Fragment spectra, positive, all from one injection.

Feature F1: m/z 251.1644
81.0700/13 [C6H9+]  85.0649/26 [C5H9O+]  93.0699/38 [C7H9+]  95.0491/10 [C6H7O+]  95.0855/14 [C7H11+]  99.0441/24 [C5H7O2+]  101.0598/100 [C5H9O2+]  105.0700/14 [C8H9+]  107.0856/19 [C8H11+]  109.0650/30 [C7H9O+]  109.1014/9 [C8H13+]  111.0806/24 [C7H11O+]  119.0858/10 [C9H11+]  123.0806/34 [C8H11O+]  125.0963/19 [C8H13O+]  133.1015/36 [C10H13+]  135.0807/16 [C9H11O+]  145.1015/10 [C11H13+]  147.1171/10 [C11H15+]  149.0962/10 [C10H13O+]  151.1120/21 [C10H15O+]  157.1013/10 [C12H13+ (loss of C3H10O3)]  169.0860/15 [C9H13O3+ (loss of C6H10)]  169.1224/51 [C10H17O2+ (loss of C5H6O)]  173.0963/10 [C12H13O+ (loss of C3H10O2)]  175.1118/23 [C12H15O+ (loss of C3H8O2)]  233.1537/23 [C15H21O2+ (loss of H2O)]  251.1641/52 [C15H23O3+ precursor]
The ion is C15H23O3+. (p = 1.00). It comes off at 2.9 min.

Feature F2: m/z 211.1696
55.0547/8 [C4H7+]  67.0546/9 [C5H7+]  69.0338/6 [C4H5O+]  69.0702/12 [C5H9+]  81.0701/15 [C6H9+]  83.0493/12 [C5H7O+]  83.0857/11 [C6H11+]  93.0699/10 [C7H9+]  95.0856/32 [C7H11+]  105.0701/6 [C8H9+]  107.0856/25 [C8H11+]  109.0650/12 [C7H9O+]  109.1013/100 [C8H13+]  110.1047/10  119.0858/35  121.1014/15 [C9H13+ (loss of C4H10O2)]  123.0807/15 [C8H11O+ (loss of C5H12O)]  123.1170/10 [C9H15+ (loss of C4H8O2)]  133.1015/28 [C10H13+ (loss of C3H10O2)]  135.1171/97 [C10H15+ (loss of C3H8O2)]  136.1206/10  137.0965/19 [C9H13O+ (loss of C4H10O)]  149.0599/6  149.1326/7 [C11H17+ (loss of C2H6O2)]  151.1120/11 [C10H15O+ (loss of C3H8O)]  151.1483/14 [C11H19+ (loss of C2H4O2)]  175.1484/33 [C13H19+ (loss of 2 H2O)]  193.1592/23 [C13H21O+ (loss of H2O)]
The ion is C13H23O2+. (p = 1.00). It comes off at 3.0 min.

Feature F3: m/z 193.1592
81.0700/18 [C6H9+]  83.0493/14 [C5H7O+]  89.0598/17  93.0699/28 [C7H9+]  95.0856/41 [C7H11+ (loss of C6H10O)]  99.0441/47  101.0598/13  105.0700/24 [C8H9+ (loss of C5H12O)]  107.0856/48 [C8H11+ (loss of C5H10O)]  109.1013/39 [C8H13+ (loss of C5H8O)]  119.0858/73 [C9H11+ (loss of C4H10O)]  121.1013/24 [C9H13+ (loss of C4H8O)]  123.0806/14 [C8H11O+ (loss of C5H10)]  133.0650/13  133.1015/56 [C10H13+ (loss of C3H8O)]  135.0444/20  135.0809/23 [C9H11O+ (loss of C4H10)]  135.1171/100 [C10H15+ (loss of C3H6O)]  137.0964/45 [C9H13O+ (loss of C4H8)]  147.1171/18 [C11H15+ (loss of C2H6O)]  149.0964/17 [C10H13O+ (loss of C3H8)]  149.1327/18 [C11H17+ (loss of C2H4O)]  159.1170/20 [C12H15+ (loss of CH6O)]  170.9731/27  175.1120/14  175.1485/36 [C13H19+ (loss of H2O)]  177.1275/19 [C12H17O+ (loss of CH4)]  193.1591/40 [C13H21O+ precursor]
The ion is C13H21O+. (p = 1.00) Possibly an in-source product of F2. It comes off at 3.0 min.

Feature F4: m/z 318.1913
55.0548/5 [C4H7+]  59.0496/3  71.0495/19 [C4H7O+]  81.0700/3  83.0492/5 [C5H7O+]  93.0698/5 [C7H9+]  95.0492/4  95.0856/6 [C7H11+]  97.0648/6 [C6H9O+]  99.0441/100 [C5H7O2+]  100.0474/7  101.0598/15 [C5H9O2+]  107.0857/3  109.0650/5 [C7H9O+]  111.0806/6 [C7H11O+]  119.0857/4  121.1015/4  123.0806/7 [C8H11O+]  125.0600/8 [C7H9O2+]  137.0964/7 [C9H13O+]  155.1066/4  165.0912/16 [C10H13O2+]  167.0337/3  183.1019/16 [C10H15O3+]  184.1054/5  265.1435/4 [C15H21O4+ (loss of 2 H2O + NH3)]  283.1541/42 [C15H23O5+ (loss of H2O + NH3)]  284.1575/7
Ion C15H28NO6+, likely [M+NH4]+ of C15H24O6; structure open. (p = 0.95). It comes off at 3.0 min.

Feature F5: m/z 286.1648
55.0547/7 [C4H7+]  81.0700/8 [C6H9+]  95.0856/10 [C7H11+]  97.0649/15 [C6H9O+]  99.0441/8 [C5H7O2+]  101.0598/22 [C5H9O2+]  107.0857/7 [C8H11+]  109.1013/7 [C8H13+]  111.0806/13 [C7H11O+]  113.0598/10 [C6H9O2+]  119.0858/7 [C9H11+]  123.0807/10 [C8H11O+]  125.0599/100 [C7H9O2+]  126.0632/8  127.0756/33 [C7H11O2+]  129.0547/12 [C6H9O3+]  139.0757/13 [C8H11O2+]  141.0914/7 [C8H13O2+]  143.1069/7 [C8H15O2+]  147.1171/11 [C11H15+]  205.1227/9 [C13H17O2+ (loss of CH7NO3)]  209.1175/38 [C12H17O3+ (loss of C2H7NO2)]  215.1066/10 [C14H15O2+ (loss of H9NO3)]  233.1172/13 [C14H17O3+ (loss of 2 H2O + NH3)]  251.1277/74 [C14H19O4+ (loss of H2O + NH3)]  252.1310/13  269.1383/88 [C14H21O5+ (loss of NH3)]  270.1421/15
Ion C14H24NO5+, likely [M+NH4]+ of C14H20O5; structure open. (p = 0.99). It comes off at 3.0 min.

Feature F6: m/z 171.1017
55.0183/7 [C3H3O+]  55.0547/88 [C4H7+]  56.0581/4  59.0496/2  67.0545/15 [C5H7+]  69.0338/9 [C4H5O+]  69.0702/16 [C5H9+]  79.0544/19 [C6H7+ (loss of C3H8O3)]  81.0700/19 [C6H9+ (loss of C3H6O3)]  83.0492/6 [C5H7O+ (loss of C4H8O2)]  83.0856/56 [C6H11+ (loss of C3H4O3)]  84.0890/4  91.0542/2  93.0699/5 [C7H9+ (loss of C2H6O3)]  95.0856/2  97.1012/100 [C7H13+ (loss of C2H2O3)]  98.1045/7  100.1121/13  101.0961/3  107.0856/25 [C8H11+ (loss of CH2O2 + H2O)]  108.0889/2  109.1013/4 [C8H13+ (loss of CH2O3)]  111.0805/4 [C7H11O+ (loss of C2H4O2)]  125.0963/29 [C8H13O+ (loss of CH2O2)]  126.0996/3  135.0806/3  148.9771/3  155.1067/3
The ion is C9H15O3+. (p = 1.00). It comes off at 3.0 min.

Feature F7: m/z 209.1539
55.0183/55 [C3H3O+]  71.0494/52 [C4H7O+]  93.0699/55 [C7H9+]  95.0492/41 [C6H7O+]  95.0856/38 [C7H11+]  99.0441/48 [C5H7O2+]  105.0700/56 [C8H9+]  107.0856/53 [C8H11+]  109.0649/32 [C7H9O+]  109.1014/48 [C8H13+]  119.0857/83 [C9H11+ (loss of C4H10O2)]  121.0650/56 [C8H9O+ (loss of C5H12O)]  121.1013/48 [C9H13+ (loss of C4H8O2)]  123.0806/56 [C8H11O+ (loss of C5H10O)]  125.0600/31 [C7H9O2+ (loss of C6H12)]  131.0859/43 [C10H11+ (loss of C3H10O2)]  133.1015/100 [C10H13+ (loss of C3H8O2)]  135.0807/32 [C9H11O+ (loss of C4H10O)]  135.1170/31 [C10H15+ (loss of C3H6O2)]  149.0599/99  149.0963/36 [C10H13O+ (loss of C3H8O)]  151.1119/70 [C10H15O+ (loss of C3H6O)]  153.0911/31 [C9H13O2+ (loss of C4H8)]  163.1119/30 [C11H15O+ (loss of C2H6O)]  173.1327/48 [C13H17+ (loss of 2 H2O)]  177.0549/73  179.0705/73  191.0707/32
The ion is C13H21O2+. (p = 1.00). It comes off at 3.0 min.

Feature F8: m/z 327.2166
71.0494/45 [C4H7O+]  81.0700/43 [C6H9+]  83.0493/38 [C5H7O+]  85.0649/56 [C5H9O+]  93.0699/55 [C7H9+]  95.0492/87 [C6H7O+]  95.0856/58 [C7H11+]  97.0648/50 [C6H9O+]  99.0441/100 [C5H7O2+]  107.0857/62 [C8H11+]  109.0649/82 [C7H9O+]  119.0858/46 [C9H11+]  121.1015/39 [C9H13+]  123.0806/72 [C8H11O+]  125.0964/84 [C8H13O+]  127.0756/48 [C7H11O2+]  133.1015/53 [C10H13+]  135.0808/40 [C9H11O+]  143.1069/36 [C8H15O2+]  149.0962/53 [C10H13O+]  153.0911/54 [C9H13O2+]  163.1117/49 [C11H15O+]  165.0913/37 [C10H13O2+]  167.1068/52 [C10H15O2+]  173.1327/41 [C13H17+]  183.1019/40 [C10H15O3+]  209.1538/43 [C13H21O2+]  293.1747/40 [C17H25O4+ (loss of CH6O)]
The ion is C18H31O5+. (p = 1.00). It comes off at 3.1 min.

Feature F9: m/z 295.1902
71.0494/43 [C4H7O+]  81.0701/31 [C6H9+]  85.0649/24 [C5H9O+]  93.0700/63 [C7H9+]  95.0856/87 [C7H11+]  99.0442/100 [C5H7O2+]  99.0805/37 [C6H11O+]  105.0700/23 [C8H9+]  107.0857/69 [C8H11+]  109.0650/55 [C7H9O+]  109.1014/28 [C8H13+]  111.0806/28 [C7H11O+]  119.0858/42 [C9H11+]  123.0806/57 [C8H11O+]  125.0964/67 [C8H13O+]  127.0757/29 [C7H11O2+]  133.1015/41 [C10H13+]  135.0807/79 [C9H11O+]  137.0965/43 [C9H13O+]  141.0914/27 [C8H13O2+]  149.0963/28 [C10H13O+]  153.0911/38 [C9H13O2+]  157.1014/28 [C12H13+]  159.1170/59 [C12H15+]  165.0913/27 [C10H13O2+]  173.1328/31 [C13H17+]  201.1277/26 [C14H17O+ (loss of C3H10O3)]  201.1642/23 [C15H21+ (loss of C2H6O4)]
Ion C17H27O4+, likely [M+H]+ of C17H26O4; structure open. (p = 0.82). It comes off at 3.1 min.

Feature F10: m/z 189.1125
55.0184/4 [C3H3O+]  55.0548/26 [C4H7+]  67.0546/8 [C5H7+]  69.0338/10 [C4H5O+]  69.0702/7 [C5H9+]  79.0544/8 [C6H7+]  81.0701/8 [C6H9+]  83.0857/29 [C6H11+]  85.0648/3 [C5H9O+]  93.0699/5 [C7H9+ (loss of C2H8O4)]  97.1013/100 [C7H13+ (loss of C2H4O4)]  98.1046/6  99.0442/8  107.0856/23 [C8H11+ (loss of CH6O4)]  108.0808/4  109.1013/7 [C8H13+ (loss of CH4O4)]  111.0807/4 [C7H11O+ (loss of C2H6O3)]  119.0858/5  125.0964/93 [C8H13O+ (loss of CH2O2 + H2O)]  126.0997/7  131.0858/5  133.1014/10  135.0807/8 [C9H11O+ (loss of 3 H2O)]  143.1069/4 [C8H15O2+ (loss of CH2O2)]  153.0912/7 [C9H13O2+ (loss of 2 H2O)]  171.1017/10 [C9H15O3+ (loss of H2O)]  172.1122/4  189.1125/28 [C9H17O4+ precursor]
[M+H]+ of Azelaic acid (C9H16O4); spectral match. C(CCCCC(=O)O)CCC(=O)O Isomers are not excluded. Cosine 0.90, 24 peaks. It comes off at 3.1 min.

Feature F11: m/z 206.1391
55.0547/9 [C4H7+]  81.0700/7 [C6H9+]  83.0857/10 [C6H11+]  84.9598/15  89.0596/9 [C4H9O2+]  93.0700/11 [C7H9+]  97.1012/32 [C7H13+]  99.0440/20 [C5H7O2+]  105.0700/8 [C8H9+]  107.0856/17 [C8H11+ (loss of CH9NO4)]  109.0649/10 [C7H9O+ (loss of C2H11NO3)]  119.0857/8  121.1014/7  123.0806/12 [C8H11O+ (loss of CH9NO3)]  125.0964/58 [C8H13O+ (loss of CH7NO3)]  133.1015/6  135.0808/9 [C9H11O+ (loss of H9NO3)]  147.0806/13  147.1171/11  149.0963/57  161.0962/13  165.1276/7  171.1017/41 [C9H15O3+ (loss of H2O + NH3)]  189.0917/12  189.1125/100 [C9H17O4+ (loss of NH3)]  189.1276/13  190.0864/9  190.1157/10
Ion C9H20NO4+, likely [M+NH4]+ of C9H16O4; structure open. (p = 0.98). It comes off at 3.1 min.
Candidates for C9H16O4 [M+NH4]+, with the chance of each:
- Azelaic acid, O=C(O)CCCCCCCC(=O)O 0.24
- other 0.76

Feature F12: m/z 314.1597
55.0547/16 [C4H7+]  71.0494/3  81.0701/3  83.0856/31 [C6H11+]  95.0492/3  95.0855/6 [C7H11+]  99.0441/9 [C5H7O2+]  101.0234/3  107.0855/3  109.0650/4 [C7H9O+]  111.0806/3  123.0807/4 [C8H11O+]  125.0599/3  126.0916/100 [C7H12NO+]  127.0949/8  133.1016/4  149.0599/3  183.1020/4 [C10H15O3+]  196.1337/6 [C11H18NO2+]  236.1281/16 [C13H18NO3+ (loss of C2H6O3)]  250.1434/6 [C14H20NO3+ (loss of CH2O2 + H2O)]  261.1487/3  263.1640/3  278.1385/8 [C15H20NO4+ (loss of 2 H2O)]  279.1588/3  281.1753/3  296.1492/11 [C15H22NO5+ (loss of H2O)]  314.1595/9 [C15H24NO6+ precursor]
The ion is C15H24NO6+. (p = 0.97). It comes off at 3.1 min.

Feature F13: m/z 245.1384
67.0546/13 [C5H7+]  79.0544/16 [C6H7+]  81.0700/27 [C6H9+]  85.0649/15 [C5H9O+]  93.0699/29 [C7H9+]  95.0855/17 [C7H11+]  97.0649/15 [C6H9O+]  105.0700/17 [C8H9+]  107.0856/48 [C8H11+]  109.0649/16 [C7H9O+]  119.0858/18 [C9H11+]  121.0651/14 [C8H9O+]  121.1014/85 [C9H13+]  124.0873/20  135.1171/33 [C10H15+]  139.1121/36 [C9H15O+]  145.1014/37 [C11H13+]  149.0962/16 [C10H13O+ (loss of C2H8O4)]  163.1118/100 [C11H15O+ (loss of CH6O4)]  164.1153/13  167.1068/36 [C10H15O2+ (loss of C2H6O3)]  169.0860/69 [C9H13O3+ (loss of C3H8O2)]  181.1226/33 [C11H17O2+ (loss of CH2O2 + H2O)]  185.1176/21 [C10H17O3+ (loss of C2H4O2)]  191.1070/39 [C12H15O2+ (loss of 3 H2O)]  209.1176/26 [C12H17O3+ (loss of 2 H2O)]  227.1278/50 [C12H19O4+ (loss of H2O)]  245.1384/94 [C12H21O5+ precursor]
The ion is C12H21O5+. (p = 1.00). It comes off at 3.1 min.

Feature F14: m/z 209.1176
67.0546/25 [C5H7+]  71.0495/39 [C4H7O+]  81.0701/44 [C6H9+]  85.0649/31 [C5H9O+]  93.0700/67 [C7H9+]  95.0492/35 [C6H7O+]  95.0856/31 [C7H11+]  97.0648/25 [C6H9O+]  99.0441/100 [C5H7O2+]  105.0700/62 [C8H9+]  107.0856/80 [C8H11+]  109.0650/39 [C7H9O+]  119.0858/48 [C9H11+ (loss of C3H6O3)]  121.0650/44 [C8H9O+ (loss of C4H8O2)]  121.1014/59 [C9H13+ (loss of C3H4O3)]  123.0806/52 [C8H11O+ (loss of C4H6O2)]  125.0599/26 [C7H9O2+ (loss of C5H8O)]  131.0860/33 [C10H11+ (loss of C2H6O3)]  133.1015/60 [C10H13+ (loss of C2H4O3)]  135.0807/35 [C9H11O+ (loss of C3H6O2)]  135.1171/26 [C10H15+ (loss of C2H2O3)]  145.1015/54 [C11H13+ (loss of CH2O2 + H2O)]  149.0599/77 [C9H9O2+ (loss of C3H8O)]  149.0963/39 [C10H13O+ (loss of C2H4O2)]  151.1118/60 [C10H15O+ (loss of C2H2O2)]  153.0912/33 [C9H13O2+ (loss of C3H4O)]  163.1118/92 [C11H15O+ (loss of CH2O2)]  191.1070/31 [C12H15O2+ (loss of H2O)]
The ion is C12H17O3+. (p = 0.99) May be an in-source fragment of F13. It comes off at 3.1 min.

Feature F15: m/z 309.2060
59.0496/100 [C3H7O+]  71.0494/11 [C4H7O+]  81.0701/13 [C6H9+]  85.0649/26 [C5H9O+]  93.0700/15 [C7H9+]  95.0855/15 [C7H11+]  97.0649/12 [C6H9O+]  99.0441/25 [C5H7O2+]  107.0856/22 [C8H11+]  109.0650/16 [C7H9O+]  109.1013/13 [C8H13+]  117.0912/21 [C6H13O2+]  119.0858/13 [C9H11+]  121.1014/22 [C9H13+]  123.0807/23 [C8H11O+]  125.0600/15 [C7H9O2+]  125.0964/29 [C8H13O+]  127.1120/10 [C8H15O+]  133.1015/16 [C10H13+]  135.0807/15 [C9H11O+]  145.1015/12 [C11H13+]  149.0964/11 [C10H13O+]  151.1118/11 [C10H15O+]  153.0409/25  163.1117/14 [C11H15O+]  173.1327/14 [C13H17+]  209.1176/25 [C12H17O3+]  209.1539/17 [C13H21O2+]
The ion is C18H29O4+. (p = 0.93). It comes off at 3.1 min.

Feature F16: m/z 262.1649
79.0544/4  81.0701/6 [C6H9+]  85.0649/4  93.0699/7 [C7H9+]  95.0855/5 [C7H11+]  97.0649/5 [C6H9O+]  99.0441/5 [C5H7O2+]  105.0700/5 [C8H9+]  107.0856/14 [C8H11+]  111.1170/4  119.0858/5 [C9H11+]  121.1014/28 [C9H13+]  135.1171/13 [C10H15+]  139.1121/14 [C9H15O+]  145.1014/11 [C11H13+]  149.0962/4 [C10H13O+]  163.1118/40 [C11H15O+ (loss of CH9NO4)]  164.1152/6  167.1068/13 [C10H15O2+ (loss of C2H9NO3)]  169.0861/38 [C9H13O3+ (loss of C3H11NO2)]  181.1225/20 [C11H17O2+ (loss of CH7NO3)]  185.1176/8 [C10H17O3+ (loss of C2H7NO2)]  191.1070/19 [C12H15O2+ (loss of H9NO3)]  209.1175/18 [C12H17O3+ (loss of 2 H2O + NH3)]  227.1278/55 [C12H19O4+ (loss of H2O + NH3)]  228.1313/7  245.1384/100 [C12H21O5+ (loss of NH3)]  246.1418/14
Ion C12H24NO5+, likely [M+NH4]+ of C12H20O5; structure open. (p = 0.97). It comes off at 3.1 min.

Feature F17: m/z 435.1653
107.0492/17 [C7H7O+]  127.0393/5 [C6H7O3+]  131.0859/3  145.0651/5 [C10H9O+]  159.0806/4  167.0704/68 [C9H11O3+]  168.0736/8  173.0600/5 [C11H9O2+]  181.0498/100 [C9H9O4+]  182.0532/10  187.0758/11 [C12H11O2+]  191.1070/4  201.0553/6 [C12H9O3+]  205.0862/4  206.0574/3  218.0576/4  219.1014/5 [C13H15O3+]  221.0806/9 [C12H13O4+]  233.0809/50 [C13H13O4+]  234.0845/8  235.0967/5 [C13H15O4+]  251.0918/3  263.0914/9 [C14H15O5+]  310.1312/7  355.1173/3  387.1435/6 [C21H23O7+ (loss of CH4O2)]  417.1541/10 [C22H25O8+ (loss of H2O)]  418.1584/3
Ion C22H27O9+, likely [M+H]+ of C22H26O9; structure open. Class: Furanoid lignans. (p = 0.99). It comes off at 3.1 min.
Candidates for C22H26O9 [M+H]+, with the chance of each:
- Ciwujiatone, COc1cc(C(=O)C2COC(c3cc(OC)c(O)c(OC)c3)C2CO)cc(OC)c1O 0.49
- other 0.51

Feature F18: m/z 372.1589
99.0440/3  107.0855/2  127.0755/4  148.0507/33 [C7H6N3O+]  148.0871/9 [C8H10N3+]  149.0539/3  176.0820/100 [C9H10N3O+]  177.0853/9  372.1584/38 [C19H23ClN5O+ precursor]
Best structure, with high confidence: Trazodone, O=c1n(CCCN2CCN(c3cccc(Cl)c3)CC2)nc2ccccn12 (C19H22ClN5O, [M+H]+). (p = 0.97). It comes off at 3.2 min.
Candidates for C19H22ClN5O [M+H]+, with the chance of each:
- Trazodone, O=c1n(CCCN2CCN(c3cccc(Cl)c3)CC2)nc2ccccn12 0.97
- other 0.03

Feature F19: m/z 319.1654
59.0496/4  95.0855/4  97.0649/8 [C6H9O+]  97.1013/4 [C7H13+]  99.0440/4  101.0599/9 [C5H9O2+]  107.0856/5 [C8H11+]  113.0598/4  124.0759/5 [C7H10NO+]  125.0600/9 [C7H9O2+]  125.0964/8 [C8H13O+]  143.0706/8 [C7H11O3+]  143.1069/3  148.0759/100 [C9H10NO+]  149.0790/11  166.0864/100 [C9H12NO2+]  167.0899/9  176.0708/3  194.0817/51 [C10H12NO3+]  195.0850/7  205.1225/4  223.1330/6 [C13H19O3+ (loss of C4H4N2O)]  231.1490/4 [C14H19N2O+ (loss of C3H4O3)]  259.1443/5 [C15H19N2O2+ (loss of C2H4O2)]  273.1597/32 [C16H21N2O2+ (loss of CH2O2)]  274.1629/5  301.1544/14 [C17H21N2O3+ (loss of H2O)]  319.1664/3 [C17H23N2O4+ precursor]
Ion C17H23N2O4+, likely [M+H]+ of C17H22N2O4; structure open. (p = 0.91). It comes off at 3.2 min.

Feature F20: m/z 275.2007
59.0496/24 [C3H7O+]  71.0495/26 [C4H7O+]  81.0700/22 [C6H9+]  93.0700/29 [C7H9+]  95.0856/30 [C7H11+]  99.0441/100 [C5H7O2+]  107.0857/24 [C8H11+]  109.1014/25 [C8H13+]  119.0857/28 [C9H11+]  121.1014/29 [C9H13+]  123.0807/50 [C8H11O+]  125.0599/19 [C7H9O2+]  135.0806/31 [C9H11O+]  135.1172/17 [C10H15+]  137.0963/23 [C9H13O+]  139.1120/22 [C9H15O+]  147.0805/20 [C10H11O+]  147.1172/31 [C11H15+]  149.0963/41 [C10H13O+]  155.1069/21 [C9H15O2+]  165.0912/42 [C10H13O2+]  203.1282/21  223.1691/19 [C14H23O2+ (loss of C4H4)]  234.0817/19  241.1432/46  241.1797/23  259.1543/23  275.2009/26 [C18H27O2+ precursor]
The ion is C18H27O2+. (p = 1.00). It comes off at 3.2 min.

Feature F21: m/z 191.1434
67.0546/5 [C5H7+]  81.0700/5 [C6H9+]  91.0543/9 [C7H7+]  93.0700/13 [C7H9+ (loss of C6H10O)]  95.0856/4 [C7H11+ (loss of C6H8O)]  105.0700/28 [C8H9+ (loss of C5H10O)]  107.0856/26 [C8H11+ (loss of C5H8O)]  117.0700/5 [C9H9+ (loss of C4H10O)]  119.0858/24 [C9H11+ (loss of C4H8O)]  121.1014/16 [C9H13+ (loss of C4H6O)]  128.0195/14  131.0859/27 [C10H11+ (loss of C3H8O)]  133.1015/100 [C10H13+ (loss of C3H6O)]  134.1048/9  135.0808/13 [C9H11O+ (loss of C4H8)]  135.1172/15 [C10H15+ (loss of C3H4O)]  145.1014/25 [C11H13+ (loss of C2H6O)]  147.1171/14 [C11H15+ (loss of C2H4O)]  149.0964/18 [C10H13O+ (loss of C3H6)]  149.1326/17 [C11H17+ (loss of C2H2O)]  158.1095/7  163.1118/22 [C11H15O+ (loss of C2H4)]  167.9771/5  173.0965/10  173.1328/33 [C13H17+ (loss of H2O)]  174.1362/5  175.1484/9  191.1434/16 [C13H19O+ precursor]
The ion is C13H19O+. (p = 1.00). It comes off at 3.2 min.

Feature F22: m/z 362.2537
59.0496/100 [C3H7O+]  71.0494/39 [C4H7O+]  81.0701/33 [C6H9+]  83.0493/33 [C5H7O+]  85.0651/30 [C5H9O+]  93.0699/41 [C7H9+]  95.0492/37 [C6H7O+]  95.0858/31 [C7H11+]  97.0649/32 [C6H9O+]  97.1015/28 [C7H13+]  99.0441/57 [C5H7O2+]  99.0807/29 [C6H11O+]  101.0598/49 [C5H9O2+]  107.0857/69 [C8H11+]  109.0651/45 [C7H9O+]  109.1013/34 [C8H13+]  111.0807/42 [C7H11O+]  121.1015/41 [C9H13+]  123.0807/38 [C8H11O+]  125.0964/99 [C8H13O+]  127.0757/34 [C7H11O2+]  131.0862/30 [C10H11+]  143.0709/28 [C7H11O3+]  143.1070/46 [C8H15O2+]  153.0914/29 [C9H13O2+]  167.0706/42 [C9H11O3+]  291.1953/73 [C18H27O3+ (loss of H9NO3)]  309.2064/64 [C18H29O4+ (loss of 2 H2O + NH3)]
Ion C18H36NO6+, likely [M+NH4]+ of C18H32O6; structure open. (p = 0.98). It comes off at 3.2 min.
Candidates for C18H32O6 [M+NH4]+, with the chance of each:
- delta14-10-PhytoF, CCC(O)C=CC1OC(C(O)CCCCCCCC(=O)O)CC1O 0.06
- delta14-9-PhytoF, CCC(O)C=CC(O)C1CC(O)C(CCCCCCCC(=O)O)O1 0.05
- FA 18:2+4O, CCC(O)C1CC(O)C(C=CC(O)CCCCCCCC(=O)O)O1 0.04
- other 0.85
